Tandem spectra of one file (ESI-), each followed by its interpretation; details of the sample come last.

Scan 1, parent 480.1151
++++ >60%: 448.089 [C20H18NO11- loss of CH4O], 241.038 [C13H7NO4-•]
+++ 25-60%: 480.115 [C21H22NO12- precursor], 286.036 [C14H8NO6-], 150.020 [C7H4NO3-], 285.028
++ 5-25%: 182.046 [C8H8NO4-], 242.045 [C13H8NO4-], 318.062 [C15H12NO7-], 213.043 [C12H7NO3-•]
ID: C21H22NO12-; most likely C21H23NO12 as [M-H]-. No structure assigned. Energy setting: 27.5.
Possible structures (probability): 10% CC(=O)OCC1OC(O)C(N2C(=O)c3ccccc3C2=O)C(OC(C)=O)C1OC(C)=O as [M+HCOO]- | 5% COC(=O)c1cc(O)c(O)cc1NC(=O)c1cc(O)ccc1OC1OC(CO)C(O)C(O)C1O as [M-H]- (in silico) | 85% something else

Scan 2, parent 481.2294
++++ >60%: 59.014 [C2H3O2-], 71.014 [C3H3O2-], 481.229 [C21H37O12- precursor], 89.025 [C3H5O3-], 101.025 [C4H5O3-]
+++ 25-60%: 349.187 [C16H29O8-], 99.009 [C4H3O3-], 73.030 [C3H5O2-], 149.046 [C5H9O5-]
++ 5-25%: 85.030 [C4H5O2-]
ID: C21H37O12-; most likely C21H38O12 as [M-H]-. No structure assigned. Energy setting: 27.5.

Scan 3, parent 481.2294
++++ >60%: 59.014 [C2H3O2-]
+++ 25-60%: 153.092 [C9H13O2-], 259.155 [C13H23O5-], 135.082 [C9H11O-], 165.092 [C10H13O2-], 164.072, 71.014 [C3H3O2-]
++ 5-25%: 140.072, 89.024 [C3H5O3-], 183.103 [C10H15O3-]
ID: Ion formula C21H37O12-; adduct and structure open. Energy setting: 27.5.

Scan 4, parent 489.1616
++++ >60%: 89.025 [C3H5O3-], 177.056 [C10H9O3-], 59.014 [C2H3O2-], 149.046 [C5H9O5-]
+++ 25-60%: 162.032 [C9H6O3-•], 71.014 [C3H3O2-], 101.025 [C4H5O3-], 99.009 [C4H3O3-]
++ 5-25%: 73.030 [C3H5O2-], 131.035 [C5H7O4-]
ID: Ion formula C21H29O13-; adduct and structure open. Energy setting: 27.5.

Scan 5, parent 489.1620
++++ >60%: 175.040 [C10H7O3-], 160.017, 193.051 [C10H9O4-], 489.161 [C21H29O13- precursor]
+++ 25-60%: 134.038 [C8H6O2-•], 235.061 [C12H11O5-]
++ 5-25%: 59.014 [C2H3O2-], 132.022, 191.072 [C11H11O3-], 71.014 [C3H3O2-]
ID: C21H29O13-; most likely C21H30O13 as [M-H]-. No structure assigned. Class: Fatty Acyls. Energy setting: 27.5.
Possible structures for C21H30O13 [M-H]- (probability): 11% COc1cc(C=CC(=O)OCC2OC(OCC(O)C(O)C(O)CO)C(O)C(O)C2O)ccc1O (in silico) | 89% something else

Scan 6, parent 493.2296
++++ >60%: 59.014 [C2H3O2-], 57.035 [C3H5O-], 99.045 [C5H7O2-]
+++ 25-60%: 61.988, 101.024 [C4H5O3-], 71.014 [C3H3O2-]
++ 5-25%: 125.025 [C6H5O3-], 305.161, 493.227 [C22H37O12- precursor], 89.024 [C3H5O3-]
ID: Level 3: related to the [M+HCOO]- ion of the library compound, CC12CCC(C(OC3OC(COC4OCC(O)(CO)C4O)C(O)C(O)C3O)C1)C(C)(C)O2, with -O (-15.9949 Da). So [M+HCOO]- of C21H36O10. The scaffold is a hypothesis. Energy setting: 27.5.

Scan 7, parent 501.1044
++++ >60%: 284.033 [C15H8O6-•], 255.030
+++ 25-60%: 227.035 [C13H7O4-], 501.104 [C24H21O12- precursor]
++ 5-25%: 285.040 [C15H9O6-], 256.036
+ <5%: 59.014 [C2H3O2-], 283.025
ID: C24H21O12-; most likely C24H22O12 as [M-H]-. No structure assigned. Class: Flavonoids. Energy setting: 27.5.
Possible structures for C24H22O12 [M-H]- (probability): 11% CC(=O)OC1COC(Oc2c(-c3ccc(O)cc3)oc3cc(O)cc(O)c3c2=O)C(O)C1OC(C)=O | 10% CC(=O)OC1C(CO)OC(Oc2c(-c3ccc(O)cc3)oc3cc(O)cc(O)c3c2=O)C1OC(C)=O (in silico) | 79% something else

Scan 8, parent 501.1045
++++ >60%: 255.030, 284.033 [C15H8O6-•], 227.035 [C13H7O4-]
+++ 25-60%: 501.104 [C24H21O12- precursor], 285.040 [C15H9O6-]
++ 5-25%: 399.072 [C20H15O9-], 59.014 [C2H3O2-], 283.025, 441.084 [C22H17O10- loss of C2H4O2], 381.062 [C20H13O8-]
ID: Ion formula C24H21O12-; adduct and structure open. Class: Flavonoids. Energy setting: 27.5.

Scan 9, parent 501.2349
++++ >60%: 89.025 [C3H5O3-], 59.014 [C2H3O2-], 71.014 [C3H3O2-]
+++ 25-60%: 149.046 [C5H9O5-], 101.025 [C4H5O3-]
++ 5-25%: 131.035 [C5H7O4-], 207.139 [C13H19O2-], 125.025 [C6H5O3-], 113.025 [C5H5O3-], 191.056 [C7H11O6-]
ID: C24H37O11-; most likely C24H38O11 as [M-H]-. No structure assigned. Energy setting: 27.5.
Possible structures for C24H38O11 [M-H]- (probability): 9% 3-Oxo-alpha-ionol 9-[apiosyl-(1->6)-glucoside], CC1=CC(=O)CC(C)(C)C1C=CC(C)OC1OC(COC2OCC(O)(CO)C2O)C(O)C(O)C1O | 9% CC(=O)C=CC1=C(C)CC(OC2OC(COC3OCC(O)(CO)C3O)C(O)C(O)C2O)CC1(C)C | 82% something else

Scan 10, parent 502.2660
++++ >60%: 59.014 [C2H3O2-]
+++ 25-60%: 71.014 [C3H3O2-], 89.025 [C3H5O3-]
++ 5-25%: 101.024 [C4H5O3-], 61.988, 85.030 [C4H5O2-], 113.025 [C5H5O3-], 73.030 [C3H5O2-], 467.323, 502.262 [C24H40NO10- precursor]
ID: Ion formula C24H40NO10-; adduct and structure open. Energy setting: 27.5.

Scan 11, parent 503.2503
++++ >60%: 89.025 [C3H5O3-], 59.014 [C2H3O2-], 149.046 [C5H9O5-], 71.014 [C3H3O2-]
+++ 25-60%: 101.025 [C4H5O3-], 99.009 [C4H3O3-], 73.030 [C3H5O2-]
++ 5-25%: 131.035 [C5H7O4-], 191.056 [C7H11O6-], 85.030 [C4H5O2-]
ID: C24H39O11-; most likely C24H40O11 as [M-H]-. No structure assigned. Energy setting: 27.5.

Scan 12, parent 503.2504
++++ >60%: 89.025 [C3H5O3-], 59.014 [C2H3O2-], 149.046 [C5H9O5-], 71.014 [C3H3O2-]
+++ 25-60%: 101.025 [C4H5O3-], 131.035 [C5H7O4-]
++ 5-25%: 191.056 [C7H11O6-], 73.030 [C3H5O2-], 113.025 [C5H5O3-], 85.030 [C4H5O2-]
ID: C24H39O11-; most likely C24H40O11 as [M-H]-. No structure assigned. Energy setting: 27.5.

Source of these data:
Species named by the depositors: Aconitum carmichaelii
Instrument: Q Exactive
Project: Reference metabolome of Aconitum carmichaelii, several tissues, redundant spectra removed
